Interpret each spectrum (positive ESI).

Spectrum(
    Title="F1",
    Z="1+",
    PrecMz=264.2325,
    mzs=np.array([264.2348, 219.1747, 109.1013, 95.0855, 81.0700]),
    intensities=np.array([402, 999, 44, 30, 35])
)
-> Ion formula C17H30NO+; adduct and structure open. Likely class: Benzene and substituted derivatives. It comes off at 7.8 min.
Fragment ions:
109.1013 C8H13+
219.1747 C15H23O+
264.2348 C17H30NO+ precursor

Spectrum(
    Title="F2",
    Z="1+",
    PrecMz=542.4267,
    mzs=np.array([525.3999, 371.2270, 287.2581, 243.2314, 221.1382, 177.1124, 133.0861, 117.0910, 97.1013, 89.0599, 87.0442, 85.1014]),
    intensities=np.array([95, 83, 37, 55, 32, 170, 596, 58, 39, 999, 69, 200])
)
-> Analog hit: Polidocanol | CCCCCCCCCCCCOCCOCCOCCOCCOCCOCCOCCOCCOCCO | [M+NH4]+ | delta -58.0419 | -C3H6O. Formula C27H56O9, [M+NH4]+. The scaffold is a hypothesis. It comes off at 13.1 min.
Fragment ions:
85.1014 C6H13+
87.0442 C4H7O2+
89.0599 C4H9O2+
97.1013 C7H13+
117.0910 C6H13O2+
133.0861 C6H13O3+
177.1124 C8H17O4+
221.1382 C10H21O5+
243.2314 C15H31O2+
371.2270 C16H35O9+
525.3999 C27H57O9+

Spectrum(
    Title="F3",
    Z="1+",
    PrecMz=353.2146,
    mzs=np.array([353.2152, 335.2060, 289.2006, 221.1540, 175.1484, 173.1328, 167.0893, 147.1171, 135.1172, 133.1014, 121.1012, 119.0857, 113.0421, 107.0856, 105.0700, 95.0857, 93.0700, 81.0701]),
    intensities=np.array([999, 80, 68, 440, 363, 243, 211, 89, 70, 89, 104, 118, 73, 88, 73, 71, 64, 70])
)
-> Likely formula C20H32O3S ([M+H]+, ion C20H33O3S+). It comes off at 8.1 min.
Fragment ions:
81.0701 C6H9+
93.0700 C7H9+
95.0857 C7H11+
105.0700 C8H9+
107.0856 C8H11+
113.0421 C6H9S+
119.0857 C9H11+
121.1012 C9H13+
133.1014 C10H13+
135.1172 C10H15+
147.1171 C11H15+
167.0893 C10H15S+
173.1328 C13H17+
175.1484 C13H19+
221.1540 C14H21O2+
353.2152 C20H33O3S+ precursor

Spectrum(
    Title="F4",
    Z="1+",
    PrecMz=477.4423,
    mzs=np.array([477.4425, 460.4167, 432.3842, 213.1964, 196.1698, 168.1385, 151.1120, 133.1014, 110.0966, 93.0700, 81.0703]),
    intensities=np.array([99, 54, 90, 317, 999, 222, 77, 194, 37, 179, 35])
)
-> Ion formula C30H57N2O2+; adduct and structure open. It comes off at 11.8 min.
Fragment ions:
93.0700 C7H9+
133.1014 C10H13+
151.1120 C10H15O+
168.1385 C10H18NO+
196.1698 C12H22NO+
213.1964 C12H25N2O+
432.3842 C28H50NO2+
460.4167 C30H54NO2+
477.4425 C30H57N2O2+ precursor

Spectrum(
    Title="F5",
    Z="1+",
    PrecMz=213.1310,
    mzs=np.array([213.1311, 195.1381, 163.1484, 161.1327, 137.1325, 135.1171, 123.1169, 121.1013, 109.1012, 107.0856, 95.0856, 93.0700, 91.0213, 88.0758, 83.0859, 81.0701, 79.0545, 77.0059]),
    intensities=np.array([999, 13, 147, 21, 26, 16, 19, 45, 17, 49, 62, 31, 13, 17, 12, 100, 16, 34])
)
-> Ion formula C12H21OS+; adduct and structure open. It comes off at 7.8 min.
Fragment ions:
77.0059 C2H5OS+
79.0545 C6H7+
81.0701 C6H9+
83.0859 C6H11+
91.0213 C3H7OS+
93.0700 C7H9+
95.0856 C7H11+
107.0856 C8H11+
109.1012 C8H13+
121.1013 C9H13+
123.1169 C9H15+
135.1171 C10H15+
137.1325 C10H17+
161.1327 C12H17+
163.1484 C12H19+
213.1311 C12H21OS+ precursor

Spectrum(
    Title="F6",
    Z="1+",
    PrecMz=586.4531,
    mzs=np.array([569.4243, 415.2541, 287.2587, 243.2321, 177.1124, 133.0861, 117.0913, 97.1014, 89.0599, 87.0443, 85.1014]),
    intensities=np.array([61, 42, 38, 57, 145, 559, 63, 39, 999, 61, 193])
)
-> Ion formula C29H64NO10+; adduct and structure open. Likely class: Organooxygen compounds. It comes off at 13.1 min.
Fragment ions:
85.1014 C6H13+
87.0443 C4H7O2+
89.0599 C4H9O2+
117.0913 C6H13O2+
133.0861 C6H13O3+
177.1124 C8H17O4+
243.2321 C15H31O2+
415.2541 C18H39O10+

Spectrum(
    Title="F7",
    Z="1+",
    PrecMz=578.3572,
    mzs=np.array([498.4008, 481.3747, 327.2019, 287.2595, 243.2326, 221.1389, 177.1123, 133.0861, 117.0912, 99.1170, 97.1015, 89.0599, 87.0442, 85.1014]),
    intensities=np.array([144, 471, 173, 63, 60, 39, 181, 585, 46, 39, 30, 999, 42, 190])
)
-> Likely formula C25H52O11S ([M+NH4]+, ion C25H56NO11S+). Likely class: Organic sulfuric acids and derivatives. It comes off at 13.0 min.
Possible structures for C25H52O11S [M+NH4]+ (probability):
CCCCCCCCCCCOCCOCCOCCOCCOCCOCCOCCOS(=O)(=O)O 0.50
something else 0.50
Fragment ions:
85.1014 C6H13+
87.0442 C4H7O2+
89.0599 C4H9O2+
117.0912 C6H13O2+
133.0861 C6H13O3+
177.1123 C8H17O4+
243.2326 C15H31O2+
327.2019 C14H31O8+
481.3747 C25H53O8+

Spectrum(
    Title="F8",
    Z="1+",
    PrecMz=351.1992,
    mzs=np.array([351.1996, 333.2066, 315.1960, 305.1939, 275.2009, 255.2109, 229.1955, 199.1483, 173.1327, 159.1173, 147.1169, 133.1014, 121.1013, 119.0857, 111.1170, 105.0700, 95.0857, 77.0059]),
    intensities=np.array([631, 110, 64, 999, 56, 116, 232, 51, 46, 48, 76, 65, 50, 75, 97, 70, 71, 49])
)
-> Ion formula probably C20H31O3S+. It comes off at 7.8 min.
Fragment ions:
77.0059 C2H5OS+
95.0857 C7H11+
105.0700 C8H9+
111.1170 C8H15+
119.0857 C9H11+
121.1013 C9H13+
133.1014 C10H13+
147.1169 C11H15+
159.1173 C12H15+
173.1327 C13H17+
199.1483 C15H19+
229.1955 C17H25+
255.2109 C19H27+
275.2009 C18H27O2+
305.1939 C19H29OS+
315.1960 C20H27O3+
351.1996 C20H31O3S+ precursor

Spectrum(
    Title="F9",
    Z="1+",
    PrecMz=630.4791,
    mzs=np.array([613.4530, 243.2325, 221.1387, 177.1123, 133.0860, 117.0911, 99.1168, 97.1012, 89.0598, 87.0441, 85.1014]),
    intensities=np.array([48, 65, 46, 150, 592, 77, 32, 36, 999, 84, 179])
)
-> Ion formula C31H68NO11+; adduct and structure open. Likely class: Organooxygen compounds. It comes off at 13.1 min.
Fragment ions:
85.1014 C6H13+
87.0441 C4H7O2+
89.0598 C4H9O2+
117.0911 C6H13O2+
133.0860 C6H13O3+
177.1123 C8H17O4+
221.1387 C10H21O5+
243.2325 C15H31O2+
613.4530 C31H65O11+

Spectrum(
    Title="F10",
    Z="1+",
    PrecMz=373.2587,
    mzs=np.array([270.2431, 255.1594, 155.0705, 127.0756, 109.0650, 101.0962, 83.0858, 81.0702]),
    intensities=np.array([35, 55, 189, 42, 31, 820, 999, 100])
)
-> Likely formula C20H36O6 ([M+H]+, ion C20H37O6+). It comes off at 9.0 min.
Possible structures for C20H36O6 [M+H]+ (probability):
bis(6-hydroxyhexyl) cyclohexane-1,2-dicarboxylate, O=C(OCCCCCCO)C1CCCCC1C(=O)OCCCCCCO 0.43
something else 0.57
Fragment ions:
81.0702 C6H9+
83.0858 C6H11+
101.0962 C6H13O+
127.0756 C7H11O2+
155.0705 C8H11O3+
255.1594 C14H23O4+

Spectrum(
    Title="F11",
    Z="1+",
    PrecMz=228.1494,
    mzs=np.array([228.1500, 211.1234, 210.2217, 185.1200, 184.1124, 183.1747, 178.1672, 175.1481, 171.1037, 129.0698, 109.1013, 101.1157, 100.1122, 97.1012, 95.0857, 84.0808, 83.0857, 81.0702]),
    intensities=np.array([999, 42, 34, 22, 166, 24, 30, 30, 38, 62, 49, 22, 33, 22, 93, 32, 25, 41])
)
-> Ion formula C14H18N3+; adduct and structure open. It comes off at 8.0 min.
Fragment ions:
81.0702 C6H9+
83.0857 C6H11+
84.0808 C5H10N+
95.0857 C7H11+
97.1012 C7H13+
100.1122 C6H14N+
109.1013 C8H13+
129.0698 C10H9+
171.1037 C12H13N+•
184.1124 C13H14N+
185.1200 C13H15N+•
211.1234 C14H15N2+
228.1500 C14H18N3+ precursor

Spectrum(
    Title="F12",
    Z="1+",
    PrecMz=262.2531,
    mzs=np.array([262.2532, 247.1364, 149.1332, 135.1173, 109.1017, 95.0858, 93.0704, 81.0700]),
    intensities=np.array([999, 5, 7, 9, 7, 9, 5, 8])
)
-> Ion formula C18H32N+; adduct and structure open. It comes off at 7.7 min.
Fragment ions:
81.0700 C6H9+
93.0704 C7H9+
95.0858 C7H11+
109.1017 C8H13+
135.1173 C10H15+
149.1332 C11H17+
262.2532 C18H32N+ precursor

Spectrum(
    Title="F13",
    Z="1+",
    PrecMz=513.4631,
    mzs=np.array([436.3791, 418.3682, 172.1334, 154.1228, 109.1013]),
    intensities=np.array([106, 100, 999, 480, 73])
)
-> Likely formula C30H57NO4 ([M+NH4]+, ion C30H61N2O4+). It comes off at 11.5 min.
Fragment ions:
109.1013 C8H13+
154.1228 C9H16NO+
172.1334 C9H18NO2+
418.3682 C27H48NO2+
436.3791 C27H50NO3+

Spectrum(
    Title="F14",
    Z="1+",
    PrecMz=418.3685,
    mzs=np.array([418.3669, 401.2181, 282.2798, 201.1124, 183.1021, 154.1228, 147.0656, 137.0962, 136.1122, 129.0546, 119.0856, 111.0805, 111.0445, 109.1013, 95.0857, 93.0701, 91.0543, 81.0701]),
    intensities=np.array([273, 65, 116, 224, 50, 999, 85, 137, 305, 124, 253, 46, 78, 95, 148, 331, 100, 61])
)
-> Ion formula probably C27H48NO2+. It comes off at 11.7 min.
Fragment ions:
81.0701 C6H9+
91.0543 C7H7+
93.0701 C7H9+
95.0857 C7H11+
109.1013 C8H13+
111.0445 C6H7O2+
111.0805 C7H11O+
119.0856 C9H11+
136.1122 C9H14N+
137.0962 C9H13O+
154.1228 C9H16NO+
282.2798 C18H36NO+
418.3669 C27H48NO2+ precursor

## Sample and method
Source given for the study: environmental samples
MS platform: Q Exactive
Study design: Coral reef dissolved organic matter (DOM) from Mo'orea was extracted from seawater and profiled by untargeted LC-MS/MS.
Material: seawater DOM (PPL extract)
Setting: coral reef, Mo'orea
Method: Q Exactive LC-MS/MS, PPL extract
Project: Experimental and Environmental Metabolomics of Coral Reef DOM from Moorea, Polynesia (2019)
